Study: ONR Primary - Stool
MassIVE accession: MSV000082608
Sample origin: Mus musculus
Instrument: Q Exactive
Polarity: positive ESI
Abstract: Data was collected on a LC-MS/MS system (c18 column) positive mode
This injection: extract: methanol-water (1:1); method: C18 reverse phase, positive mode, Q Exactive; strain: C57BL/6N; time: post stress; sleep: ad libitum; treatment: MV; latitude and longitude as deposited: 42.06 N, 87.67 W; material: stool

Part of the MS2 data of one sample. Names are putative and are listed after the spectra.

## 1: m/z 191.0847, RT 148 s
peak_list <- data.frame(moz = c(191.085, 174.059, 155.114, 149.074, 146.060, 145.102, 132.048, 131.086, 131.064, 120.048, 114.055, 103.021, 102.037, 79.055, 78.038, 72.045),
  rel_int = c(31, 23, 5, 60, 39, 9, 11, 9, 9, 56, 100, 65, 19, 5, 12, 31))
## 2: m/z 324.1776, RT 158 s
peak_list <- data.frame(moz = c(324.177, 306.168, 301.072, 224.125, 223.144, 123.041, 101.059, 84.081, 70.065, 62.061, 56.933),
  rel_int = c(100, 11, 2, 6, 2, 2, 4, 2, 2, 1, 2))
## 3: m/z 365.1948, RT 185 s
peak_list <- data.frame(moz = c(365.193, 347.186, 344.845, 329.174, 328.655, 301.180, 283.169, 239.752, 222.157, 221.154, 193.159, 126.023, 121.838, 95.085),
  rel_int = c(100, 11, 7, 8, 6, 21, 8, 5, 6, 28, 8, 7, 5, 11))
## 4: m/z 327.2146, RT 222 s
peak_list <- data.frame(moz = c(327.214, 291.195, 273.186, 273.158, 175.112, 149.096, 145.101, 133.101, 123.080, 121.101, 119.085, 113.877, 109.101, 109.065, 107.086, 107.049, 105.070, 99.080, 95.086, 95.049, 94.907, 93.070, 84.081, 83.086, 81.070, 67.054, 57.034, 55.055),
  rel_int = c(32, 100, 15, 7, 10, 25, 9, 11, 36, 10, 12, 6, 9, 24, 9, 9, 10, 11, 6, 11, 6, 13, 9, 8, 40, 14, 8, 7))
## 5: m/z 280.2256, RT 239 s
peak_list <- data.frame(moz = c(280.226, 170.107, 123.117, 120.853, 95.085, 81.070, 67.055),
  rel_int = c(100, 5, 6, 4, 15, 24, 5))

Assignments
1 (191.0847): C7H15N2O2S+; most likely C7H14N2O2S as [M+H]+. No structure assigned. Class: Carboxylic acids and derivatives.
Peak assignments: 191.085 C7H15N2O2S+ precursor | 174.059 C7H12NO2S+ loss of NH3 | 149.074 C5H13N2OS+ loss of C2H2O | 132.048 C5H10NOS+ loss of C2H5NO | 131.064 C5H11N2S+ loss of C2H4O2 | 120.048 C4H10NOS+ loss of C3H5NO | 114.055 C5H8NO2+ loss of C2H7NS | 103.021 C4H7OS+ loss of C3H8N2O | 102.037 C4H8NS+ loss of C3H7NO2 | 79.055 C6H7+ loss of CH8N2O2S | 78.038 C2H8NS+ loss of C5H7NO2 | 72.045 C3H6NO+ loss of C4H9NOS
Structure candidates for C7H14N2O2S [M+H]+, most likely first: S-[2-(3-aminopropanoylamino)ethyl] ethanethioate, CC(=O)SCCNC(=O)CCN: 0.24 | 3-acetamido-N-(2-sulfanylethyl)propanamide, CC(=O)NCCC(=O)NCCS: 0.05 | CC(=O)NCCC(=O)SCCN (in silico): 0.04 | none of these: 0.67
2 (324.1776): Composition C15H27NNaO5+; not identified further.
Peak assignments: 324.177 C15H27NNaO5+ precursor | 306.168 C15H25NNaO4+ loss of H2O | 224.125 C10H19NNaO3+ loss of C5H8O2 | 123.041 C5H8NaO2+ | 101.059 C5H9O2+ | 84.081 C5H10N+ | 70.065 C4H8N+
3 (365.1948): Composition C20H29O6+; not identified further. Confidence 0.96.
Peak assignments: 365.193 C20H29O6+ precursor | 347.186 C20H27O5+ loss of H2O | 329.174 C20H25O4+ loss of 2 H2O | 301.180 C19H25O3+ loss of CH2O2 + H2O | 283.169 C19H23O2+ loss of CH6O4 | 221.154 C14H21O2+ loss of C6H8O4 | 193.159 C13H21O+ loss of C7H8O5 | 95.085 C7H11+
4 (327.2146): Composition C18H31O5+; not identified further. Confidence 1.00.
Peak assignments: 327.214 C18H31O5+ precursor | 291.195 C18H27O3+ loss of 2 H2O | 175.112 C12H15O+ loss of C6H16O4 | 149.096 C10H13O+ loss of C8H18O4 | 145.101 C11H13+ loss of C7H18O5 | 133.101 C10H13+ loss of C8H18O5 | 123.080 C8H11O+ | 121.101 C9H13+ | 119.085 C9H11+ | 109.101 C8H13+ | 109.065 C7H9O+ | 107.086 C8H11+ | 107.049 C7H7O+ | 105.070 C8H9+ | 99.080 C6H11O+ | 95.086 C7H11+ | 95.049 C6H7O+ | 93.070 C7H9+ | 83.086 C6H11+ | 81.070 C6H9+ | 67.054 C5H7+ | 57.034 C3H5O+ | 55.055 C4H7+
5 (280.2256): Composition C17H30NO2+; not identified further. Confidence 0.97.
Peak assignments: 280.226 C17H30NO2+ precursor | 123.117 C9H15+ loss of C8H15NO2 | 95.085 C7H11+ loss of C10H19NO2 | 81.070 C6H9+ loss of C11H21NO2 | 67.055 C5H7+
